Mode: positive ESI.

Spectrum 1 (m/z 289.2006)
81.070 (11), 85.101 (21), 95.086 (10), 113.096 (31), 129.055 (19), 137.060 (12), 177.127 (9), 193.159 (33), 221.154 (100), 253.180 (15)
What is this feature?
Ion C15H29O5+, likely [M+H]+ of C15H28O5; structure open. RT = 8.0 min.
Peak assignments: 81.070: C6H9+; 85.101: C6H13+; 95.086: C7H11+; 113.096: C7H13O+; 129.055: C6H9O3+; 137.060: C8H9O2+; 177.127: C12H17O+; 193.159: C13H21O+ (loss of C2H8O4); 221.154: C14H21O2+ (loss of CH8O3); 253.180: C15H25O3+ (loss of 2 H2O)

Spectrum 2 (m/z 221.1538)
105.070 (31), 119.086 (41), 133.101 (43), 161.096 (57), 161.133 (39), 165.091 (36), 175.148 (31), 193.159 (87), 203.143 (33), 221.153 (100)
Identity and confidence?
Composition C14H21O2+; not identified further. RT = 8.1 min.
Peak assignments: 105.070: C8H9+; 119.086: C9H11+; 133.101: C10H13+ (loss of C4H8O2); 161.096: C11H13O+ (loss of C3H8O); 161.133: C12H17+ (loss of C2H4O2); 165.091: C10H13O2+ (loss of C4H8); 175.148: C13H19+ (loss of CH2O2); 193.159: C13H21O+ (loss of CO); 203.143: C14H19O+ (loss of H2O); 221.153: C14H21O2+ (precursor)

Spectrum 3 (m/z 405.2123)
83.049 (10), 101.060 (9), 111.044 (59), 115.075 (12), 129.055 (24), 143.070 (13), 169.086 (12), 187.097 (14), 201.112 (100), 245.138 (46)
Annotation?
Ion C19H33O9+, likely [M+H]+ of C19H32O9; structure open. RT = 8.1 min.
Peak assignments: 83.049: C5H7O+; 101.060: C5H9O2+; 111.044: C6H7O2+; 115.075: C6H11O2+; 129.055: C6H9O3+; 143.070: C7H11O3+; 169.086: C9H13O3+; 187.097: C9H15O4+; 201.112: C10H17O4+; 245.138: C12H21O5+

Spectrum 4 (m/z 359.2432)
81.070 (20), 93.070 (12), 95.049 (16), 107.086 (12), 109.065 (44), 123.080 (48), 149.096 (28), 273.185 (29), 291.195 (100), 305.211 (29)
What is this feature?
Ion C19H35O6+, likely [M+H]+ of C19H34O6; structure open. Likely class: Fatty Acyls. RT = 8.1 min.
Peak assignments: 81.070: C6H9+; 93.070: C7H9+; 95.049: C6H7O+; 107.086: C8H11+; 109.065: C7H9O+; 123.080: C8H11O+; 149.096: C10H13O+; 273.185: C18H25O2+ (loss of CH10O4); 291.195: C18H27O3+ (loss of CH8O3); 305.211: C19H29O3+ (loss of 3 H2O)

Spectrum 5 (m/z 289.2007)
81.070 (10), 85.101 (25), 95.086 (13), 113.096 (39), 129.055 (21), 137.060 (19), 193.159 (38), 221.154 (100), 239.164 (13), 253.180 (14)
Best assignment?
Ion C15H29O5+, likely [M+H]+ of C15H28O5; structure open. RT = 8.2 min.
Peak assignments: 81.070: C6H9+; 85.101: C6H13+; 95.086: C7H11+; 113.096: C7H13O+; 129.055: C6H9O3+; 137.060: C8H9O2+; 193.159: C13H21O+ (loss of C2H8O4); 221.154: C14H21O2+ (loss of CH8O3); 239.164: C14H23O3+ (loss of CH6O2); 253.180: C15H25O3+ (loss of 2 H2O)

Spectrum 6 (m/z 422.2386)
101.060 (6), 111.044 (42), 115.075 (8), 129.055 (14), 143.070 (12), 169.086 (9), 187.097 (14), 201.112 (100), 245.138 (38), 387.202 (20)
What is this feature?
Ion C19H36NO9+, likely [M+NH4]+ of C19H32O9; structure open. RT = 8.2 min.
Peak assignments: 101.060: C5H9O2+; 111.044: C6H7O2+; 115.075: C6H11O2+; 129.055: C6H9O3+; 143.070: C7H11O3+; 169.086: C9H13O3+; 187.097: C9H15O4+; 201.112: C10H17O4+; 245.138: C12H21O5+; 387.202: C19H31O8+ (loss of H2O + NH3)

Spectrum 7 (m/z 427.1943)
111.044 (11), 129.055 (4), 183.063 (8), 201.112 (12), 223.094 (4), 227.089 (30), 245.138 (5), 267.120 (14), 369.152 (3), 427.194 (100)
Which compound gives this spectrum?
Ion C19H32NaO9+, likely [M+Na]+ of C19H32O9; structure open. RT = 8.2 min.
Peak assignments: 111.044: C6H7O2+; 129.055: C6H9O3+; 183.063: C7H12NaO4+; 201.112: C10H17O4+; 223.094: C10H16NaO4+; 227.089: C9H16NaO5+; 245.138: C12H21O5+; 267.120: C12H20NaO5+; 369.152: C16H26NaO8+ (loss of C3H6O); 427.194: C19H32NaO9+ (precursor)

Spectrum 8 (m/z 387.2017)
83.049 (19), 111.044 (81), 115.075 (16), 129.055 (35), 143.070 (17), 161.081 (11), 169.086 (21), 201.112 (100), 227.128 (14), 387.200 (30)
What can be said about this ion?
Ion formula probably C19H31O8+. RT = 8.2 min.
Peak assignments: 83.049: C5H7O+; 111.044: C6H7O2+; 115.075: C6H11O2+; 129.055: C6H9O3+; 143.070: C7H11O3+; 161.081: C7H13O4+; 169.086: C9H13O3+; 201.112: C10H17O4+; 227.128: C12H19O4+; 387.200: C19H31O8+ (precursor)

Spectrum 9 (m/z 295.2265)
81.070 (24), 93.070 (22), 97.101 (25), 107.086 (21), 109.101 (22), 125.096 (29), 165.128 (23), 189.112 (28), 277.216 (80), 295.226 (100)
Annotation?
Composition C18H31O3+; not identified further. RT = 8.2 min.
Peak assignments: 81.070: C6H9+; 93.070: C7H9+; 97.101: C7H13+; 107.086: C8H11+; 109.101: C8H13+; 125.096: C8H13O+; 165.128: C11H17O+; 277.216: C18H29O2+ (loss of H2O); 295.226: C18H31O3+ (precursor)

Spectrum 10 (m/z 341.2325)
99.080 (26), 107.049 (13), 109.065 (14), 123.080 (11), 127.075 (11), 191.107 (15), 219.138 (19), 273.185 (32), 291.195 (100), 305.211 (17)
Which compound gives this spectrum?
Ion C19H33O5+, likely [M+H]+ of C19H32O5; structure open. RT = 8.3 min.
Peak assignments: 99.080: C6H11O+; 107.049: C7H7O+; 109.065: C7H9O+; 123.080: C8H11O+; 127.075: C7H11O2+; 273.185: C18H25O2+ (loss of CH8O3); 291.195: C18H27O3+ (loss of CH6O2); 305.211: C19H29O3+ (loss of 2 H2O)

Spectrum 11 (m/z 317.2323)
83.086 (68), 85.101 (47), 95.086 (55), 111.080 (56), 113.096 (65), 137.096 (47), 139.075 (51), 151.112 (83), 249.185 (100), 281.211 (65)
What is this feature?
Ion C17H33O5+, likely [M+H]+ of C17H32O5; structure open. RT = 8.3 min.
Peak assignments: 83.086: C6H11+; 85.101: C6H13+; 95.086: C7H11+; 111.080: C7H11O+; 113.096: C7H13O+; 137.096: C9H13O+; 139.075: C8H11O2+; 151.112: C10H15O+; 249.185: C16H25O2+ (loss of CH8O3); 281.211: C17H29O3+ (loss of 2 H2O)

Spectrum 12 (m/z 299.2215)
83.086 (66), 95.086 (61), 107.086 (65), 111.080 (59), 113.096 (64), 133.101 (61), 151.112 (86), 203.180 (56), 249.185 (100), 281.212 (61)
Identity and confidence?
Ion C17H31O4+, likely [M+H]+ of C17H30O4; structure open. RT = 8.3 min.
Peak assignments: 83.086: C6H11+; 95.086: C7H11+; 107.086: C8H11+; 111.080: C7H11O+; 113.096: C7H13O+; 133.101: C10H13+; 151.112: C10H15O+; 203.180: C15H23+ (loss of C2H8O4); 249.185: C16H25O2+ (loss of CH6O2); 281.212: C17H29O3+ (loss of H2O)

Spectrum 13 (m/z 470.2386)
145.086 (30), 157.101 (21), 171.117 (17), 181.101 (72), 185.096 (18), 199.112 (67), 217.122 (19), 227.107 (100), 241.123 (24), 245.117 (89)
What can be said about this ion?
Composition C23H36NO9+; not identified further. Likely class: Prenol lipids. RT = 8.6 min.
Peak assignments: 145.086: C7H13O3+; 157.101: C12H13+; 171.117: C13H15+; 181.101: C14H13+; 185.096: C13H13O+; 199.112: C14H15O+; 217.122: C14H17O2+; 227.107: C15H15O2+; 241.123: C16H17O2+; 245.117: C15H17O3+

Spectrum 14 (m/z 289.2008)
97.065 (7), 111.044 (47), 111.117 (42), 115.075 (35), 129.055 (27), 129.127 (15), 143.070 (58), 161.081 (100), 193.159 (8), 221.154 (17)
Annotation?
Ion C15H29O5+, likely [M+H]+ of C15H28O5; structure open. RT = 8.6 min.
Peak assignments: 97.065: C6H9O+; 111.044: C6H7O2+; 111.117: C8H15+; 115.075: C6H11O2+; 129.055: C6H9O3+; 129.127: C8H17O+; 143.070: C7H11O3+; 161.081: C7H13O4+; 193.159: C13H21O+ (loss of C2H8O4); 221.154: C14H21O2+ (loss of CH8O3)
Ranked candidates for C15H28O5 [M+H]+: O=C(O)CCCCCC(=O)OCCCCCCCCO (in silico): 9%; COC(=O)CCCCC(=O)OCCCCCCCCO (in silico): 6%; not listed: 85%

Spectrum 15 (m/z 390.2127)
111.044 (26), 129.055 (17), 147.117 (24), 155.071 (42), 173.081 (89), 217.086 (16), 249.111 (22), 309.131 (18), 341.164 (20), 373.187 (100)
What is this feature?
Ion C18H32NO8+, likely [M+NH4]+ of C18H28O8; structure open. RT = 8.7 min.
Peak assignments: 111.044: C6H7O2+; 129.055: C6H9O3+; 147.117: C11H15+; 155.071: C8H11O3+; 173.081: C8H13O4+; 373.187: C18H29O8+ (loss of NH3)

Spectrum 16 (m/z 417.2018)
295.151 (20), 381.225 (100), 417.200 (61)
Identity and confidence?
Unknown. RT = 8.8 min

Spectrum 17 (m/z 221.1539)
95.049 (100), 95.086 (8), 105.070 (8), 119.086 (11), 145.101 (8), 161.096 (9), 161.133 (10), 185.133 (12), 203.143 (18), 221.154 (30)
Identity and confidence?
Composition C14H21O2+; not identified further. RT = 8.9 min.
Peak assignments: 95.049: C6H7O+; 95.086: C7H11+; 105.070: C8H9+; 119.086: C9H11+; 145.101: C11H13+ (loss of C3H8O2); 161.096: C11H13O+ (loss of C3H8O); 161.133: C12H17+ (loss of C2H4O2); 185.133: C14H17+ (loss of 2 H2O); 203.143: C14H19O+ (loss of H2O); 221.154: C14H21O2+ (precursor)

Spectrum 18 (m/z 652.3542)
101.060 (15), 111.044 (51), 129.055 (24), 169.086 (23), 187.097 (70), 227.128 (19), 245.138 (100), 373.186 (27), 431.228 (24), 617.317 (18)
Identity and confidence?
Ion C30H54NO14+, likely [M+NH4]+ of C30H50O14; structure open. Likely class: Carboxylic acids and derivatives. RT = 9.0 min.
Peak assignments: 101.060: C5H9O2+; 111.044: C6H7O2+; 129.055: C6H9O3+; 169.086: C9H13O3+; 187.097: C9H15O4+; 227.128: C12H19O4+; 245.138: C12H21O5+; 373.186: C18H29O8+; 431.228: C21H35O9+; 617.317: C30H49O13+ (loss of H2O + NH3)

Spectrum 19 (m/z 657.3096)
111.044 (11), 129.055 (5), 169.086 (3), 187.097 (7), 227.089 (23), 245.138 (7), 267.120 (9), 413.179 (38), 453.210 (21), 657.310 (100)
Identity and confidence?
Ion C30H50NaO14+, likely [M+Na]+ of C30H50O14; structure open. Likely class: Carboxylic acids and derivatives. RT = 9.0 min.
Peak assignments: 111.044: C6H7O2+; 129.055: C6H9O3+; 169.086: C9H13O3+; 187.097: C9H15O4+; 227.089: C9H16NaO5+; 245.138: C12H21O5+; 267.120: C12H20NaO5+; 413.179: C18H30NaO9+; 453.210: C21H34NaO9+; 657.310: C30H50NaO14+ (precursor)

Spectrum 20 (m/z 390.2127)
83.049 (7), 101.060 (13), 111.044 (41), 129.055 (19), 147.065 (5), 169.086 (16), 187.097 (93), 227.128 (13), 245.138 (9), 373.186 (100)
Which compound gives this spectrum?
Composition C18H32NO8+; not identified further. Likely class: Carboxylic acids and derivatives. RT = 9.1 min.
Peak assignments: 83.049: C5H7O+; 101.060: C5H9O2+; 111.044: C6H7O2+; 129.055: C6H9O3+; 147.065: C6H11O4+; 169.086: C9H13O3+; 187.097: C9H15O4+; 227.128: C12H19O4+; 245.138: C12H21O5+; 373.186: C18H29O8+ (loss of NH3)

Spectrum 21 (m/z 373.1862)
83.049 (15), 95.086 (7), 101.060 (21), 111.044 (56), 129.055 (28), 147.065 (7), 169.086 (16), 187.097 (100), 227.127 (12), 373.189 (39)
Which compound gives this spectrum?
Composition C18H29O8+; not identified further. RT = 9.1 min.
Peak assignments: 83.049: C5H7O+; 95.086: C7H11+; 101.060: C5H9O2+; 111.044: C6H7O2+; 129.055: C6H9O3+; 147.065: C6H11O4+; 169.086: C9H13O3+; 187.097: C9H15O4+; 227.127: C12H19O4+; 373.189: C18H29O8+ (precursor)

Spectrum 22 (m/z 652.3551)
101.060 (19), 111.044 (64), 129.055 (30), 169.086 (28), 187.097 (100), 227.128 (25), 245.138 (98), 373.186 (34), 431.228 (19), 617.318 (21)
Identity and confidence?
Ion C30H54NO14+, likely [M+NH4]+ of C30H50O14; structure open. Likely class: Carboxylic acids and derivatives. RT = 9.1 min.
Peak assignments: 101.060: C5H9O2+; 111.044: C6H7O2+; 129.055: C6H9O3+; 169.086: C9H13O3+; 187.097: C9H15O4+; 227.128: C12H19O4+; 245.138: C12H21O5+; 373.186: C18H29O8+; 431.228: C21H35O9+; 617.318: C30H49O13+ (loss of H2O + NH3)

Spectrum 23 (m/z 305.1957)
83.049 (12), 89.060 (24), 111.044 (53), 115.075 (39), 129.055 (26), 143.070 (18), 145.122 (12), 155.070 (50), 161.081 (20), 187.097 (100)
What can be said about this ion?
Ion C15H29O6+, likely [M+H]+ of C15H28O6; structure open. RT = 9.3 min.
Peak assignments: 83.049: C5H7O+; 89.060: C4H9O2+; 111.044: C6H7O2+; 115.075: C6H11O2+; 129.055: C6H9O3+; 143.070: C7H11O3+; 145.122: C8H17O2+; 155.070: C8H11O3+; 161.081: C7H13O4+; 187.097: C9H15O4+

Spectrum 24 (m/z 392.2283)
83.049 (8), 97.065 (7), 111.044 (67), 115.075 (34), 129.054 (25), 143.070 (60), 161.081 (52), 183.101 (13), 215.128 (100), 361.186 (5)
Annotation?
Ion C18H34NO8+, likely [M+NH4]+ of C18H30O8; structure open. RT = 9.4 min.
Peak assignments: 83.049: C5H7O+; 97.065: C6H9O+; 111.044: C6H7O2+; 115.075: C6H11O2+; 129.054: C6H9O3+; 143.070: C7H11O3+; 161.081: C7H13O4+; 183.101: C10H15O3+; 215.128: C11H19O4+; 361.186: C17H29O8+ (loss of CH5N)
Ranked candidates for C18H30O8 [M+NH4]+: COC(=O)CCCCC(=O)OCCCCOC(=O)CCCCC(=O)OC: 27%; not listed: 73%

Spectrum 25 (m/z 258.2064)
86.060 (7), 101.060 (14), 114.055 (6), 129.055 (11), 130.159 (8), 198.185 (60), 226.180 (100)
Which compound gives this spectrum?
Ion C14H28NO3+, likely [M+H]+ of C14H27NO3; structure open. Likely class: Fatty Acyls. RT = 9.5 min.
Peak assignments: 86.060: C4H8NO+; 101.060: C5H9O2+; 114.055: C5H8NO2+; 129.055: C6H9O3+; 130.159: C8H20N+; 198.185: C12H24NO+ (loss of C2H4O2); 226.180: C13H24NO2+ (loss of CH4O)
Ranked candidates for C14H27NO3 [M+H]+: CCCCN(CCCC)C(=O)CCCC(=O)OC (in silico): 19%; not listed: 81%

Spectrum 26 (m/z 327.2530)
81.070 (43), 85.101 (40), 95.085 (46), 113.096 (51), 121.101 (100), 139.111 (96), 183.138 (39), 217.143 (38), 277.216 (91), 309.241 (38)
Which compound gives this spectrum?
Ion C19H35O4+, likely [M+H]+ of C19H34O4; structure open. RT = 9.6 min.
Peak assignments: 81.070: C6H9+; 85.101: C6H13+; 95.085: C7H11+; 113.096: C7H13O+; 121.101: C9H13+; 139.111: C9H15O+; 183.138: C11H19O2+; 217.143: C11H21O4+; 277.216: C18H29O2+ (loss of CH6O2)

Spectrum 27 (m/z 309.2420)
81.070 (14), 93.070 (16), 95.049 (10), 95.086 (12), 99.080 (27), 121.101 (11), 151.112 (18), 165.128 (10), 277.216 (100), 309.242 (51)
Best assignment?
Composition C19H33O3+; not identified further. Likely class: Fatty Acyls. RT = 9.6 min.
Peak assignments: 81.070: C6H9+; 93.070: C7H9+; 95.049: C6H7O+; 95.086: C7H11+; 99.080: C6H11O+; 121.101: C9H13+; 151.112: C10H15O+; 165.128: C11H17O+; 277.216: C18H29O2+ (loss of CH4O); 309.242: C19H33O3+ (precursor)

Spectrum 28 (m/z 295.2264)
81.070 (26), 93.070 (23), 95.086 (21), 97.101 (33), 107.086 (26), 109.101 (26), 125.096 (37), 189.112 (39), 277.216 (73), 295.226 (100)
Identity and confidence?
Composition C18H31O3+; not identified further. RT = 9.6 min.
Peak assignments: 81.070: C6H9+; 93.070: C7H9+; 95.086: C7H11+; 97.101: C7H13+; 107.086: C8H11+; 109.101: C8H13+; 125.096: C8H13O+; 277.216: C18H29O2+ (loss of H2O); 295.226: C18H31O3+ (precursor)

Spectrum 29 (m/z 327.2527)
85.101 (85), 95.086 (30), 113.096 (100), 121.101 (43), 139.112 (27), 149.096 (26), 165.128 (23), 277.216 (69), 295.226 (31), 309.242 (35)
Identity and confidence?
Ion C19H35O4+, likely [M+H]+ of C19H34O4; structure open. Likely class: Fatty Acyls. RT = 9.7 min.
Peak assignments: 85.101: C6H13+; 95.086: C7H11+; 113.096: C7H13O+; 121.101: C9H13+; 139.112: C9H15O+; 149.096: C10H13O+; 165.128: C11H17O+; 277.216: C18H29O2+ (loss of CH6O2); 295.226: C18H31O3+ (loss of CH4O); 309.242: C19H33O3+ (loss of H2O)

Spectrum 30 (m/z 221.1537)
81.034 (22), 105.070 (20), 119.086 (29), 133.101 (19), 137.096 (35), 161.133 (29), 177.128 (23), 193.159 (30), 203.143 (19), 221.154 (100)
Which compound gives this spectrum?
Composition C14H21O2+; not identified further. RT = 9.8 min.
Peak assignments: 81.034: C5H5O+; 105.070: C8H9+; 119.086: C9H11+; 133.101: C10H13+ (loss of C4H8O2); 137.096: C9H13O+ (loss of C5H8O); 161.133: C12H17+ (loss of C2H4O2); 177.128: C12H17O+ (loss of C2H4O); 193.159: C13H21O+ (loss of CO); 203.143: C14H19O+ (loss of H2O); 221.154: C14H21O2+ (precursor)

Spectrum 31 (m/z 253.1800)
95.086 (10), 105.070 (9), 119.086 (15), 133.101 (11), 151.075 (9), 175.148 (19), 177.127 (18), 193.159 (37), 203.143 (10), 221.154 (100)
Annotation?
Ion C15H25O3+, likely [M+H]+ of C15H24O3; structure open. Likely class: Fatty Acyls. RT = 9.8 min.
Peak assignments: 95.086: C7H11+; 105.070: C8H9+; 119.086: C9H11+; 133.101: C10H13+; 151.075: C9H11O2+; 175.148: C13H19+ (loss of C2H6O3); 177.127: C12H17O+ (loss of C3H8O2); 193.159: C13H21O+ (loss of C2H4O2); 203.143: C14H19O+ (loss of CH6O2); 221.154: C14H21O2+ (loss of CH4O)

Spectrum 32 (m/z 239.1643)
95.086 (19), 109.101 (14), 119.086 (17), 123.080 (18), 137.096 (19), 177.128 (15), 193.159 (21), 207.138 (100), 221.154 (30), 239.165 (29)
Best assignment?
Composition C14H23O3+; not identified further. RT = 9.9 min.
Peak assignments: 95.086: C7H11+; 109.101: C8H13+; 119.086: C9H11+; 123.080: C8H11O+; 137.096: C9H13O+; 177.128: C12H17O+ (loss of C2H6O2); 193.159: C13H21O+ (loss of CH2O2); 207.138: C13H19O2+ (loss of CH4O); 221.154: C14H21O2+ (loss of H2O); 239.165: C14H23O3+ (precursor)

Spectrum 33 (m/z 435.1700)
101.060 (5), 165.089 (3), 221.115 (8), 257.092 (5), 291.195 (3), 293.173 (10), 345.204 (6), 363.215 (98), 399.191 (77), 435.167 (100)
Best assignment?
Unknown. RT = 9.9 min

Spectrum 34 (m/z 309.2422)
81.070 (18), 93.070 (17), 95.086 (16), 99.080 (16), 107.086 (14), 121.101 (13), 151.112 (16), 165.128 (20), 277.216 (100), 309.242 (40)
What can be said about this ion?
Composition C19H33O3+; not identified further. Likely class: Fatty Acyls. RT = 10.1 min.
Peak assignments: 81.070: C6H9+; 93.070: C7H9+; 95.086: C7H11+; 99.080: C6H11O+; 107.086: C8H11+; 121.101: C9H13+; 151.112: C10H15O+; 165.128: C11H17O+; 277.216: C18H29O2+ (loss of CH4O); 309.242: C19H33O3+ (precursor)

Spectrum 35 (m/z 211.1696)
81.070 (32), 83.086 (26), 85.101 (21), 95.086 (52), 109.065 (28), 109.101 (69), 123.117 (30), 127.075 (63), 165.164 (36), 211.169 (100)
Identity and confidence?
Ion C13H23O2+, likely [M+H]+ of C13H22O2; structure open. RT = 10.2 min.
Peak assignments: 81.070: C6H9+; 83.086: C6H11+; 85.101: C6H13+; 95.086: C7H11+; 109.065: C7H9O+; 109.101: C8H13+; 123.117: C9H15+ (loss of C4H8O2); 127.075: C7H11O2+ (loss of C6H12); 165.164: C12H21+ (loss of CH2O2); 211.169: C13H23O2+ (precursor)
Ranked candidates for C13H22O2 [M+H]+: 2-heptyl-3,4-dimethyl-2H-furan-5-one, CCCCCCCC1OC(=O)C(C)=C1C: 17%; 5-methyl-3-(5-methylheptyl)furan-2(5H)-one, CCC(C)CCCCC1=CC(C)OC1=O: 4%; 3-nonylideneoxolan-2-one, CCCCCCCCC=C1CCOC1=O: 3%; not listed: 76%

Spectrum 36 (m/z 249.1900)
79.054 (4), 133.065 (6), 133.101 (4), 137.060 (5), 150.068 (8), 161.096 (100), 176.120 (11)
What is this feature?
No annotation. RT = 10.2 min

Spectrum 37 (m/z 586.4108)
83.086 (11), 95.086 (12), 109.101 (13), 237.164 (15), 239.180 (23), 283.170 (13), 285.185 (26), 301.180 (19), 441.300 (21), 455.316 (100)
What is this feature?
Ion formula probably C35H56NO6+. RT = 10.4 min.
Peak assignments: 83.086: C6H11+; 95.086: C7H11+; 109.101: C8H13+; 237.164: C18H21+; 239.180: C18H23+; 283.170: C19H23O2+; 285.185: C19H25O2+; 301.180: C19H25O3+; 441.300: C28H41O4+; 455.316: C29H43O4+

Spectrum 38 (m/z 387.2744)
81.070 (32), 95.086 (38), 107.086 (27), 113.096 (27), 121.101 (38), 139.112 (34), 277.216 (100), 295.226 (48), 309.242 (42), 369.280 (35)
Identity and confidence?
Composition C21H39O6+; not identified further. RT = 10.4 min.
Peak assignments: 81.070: C6H9+; 95.086: C7H11+; 107.086: C8H11+; 113.096: C7H13O+; 121.101: C9H13+; 139.112: C9H15O+; 277.216: C18H29O2+; 295.226: C18H31O3+ (loss of C3H8O3); 309.242: C19H33O3+ (loss of C2H6O3)

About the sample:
Source given for the study: environmental samples
Mass spectrometer: Q Exactive
Sample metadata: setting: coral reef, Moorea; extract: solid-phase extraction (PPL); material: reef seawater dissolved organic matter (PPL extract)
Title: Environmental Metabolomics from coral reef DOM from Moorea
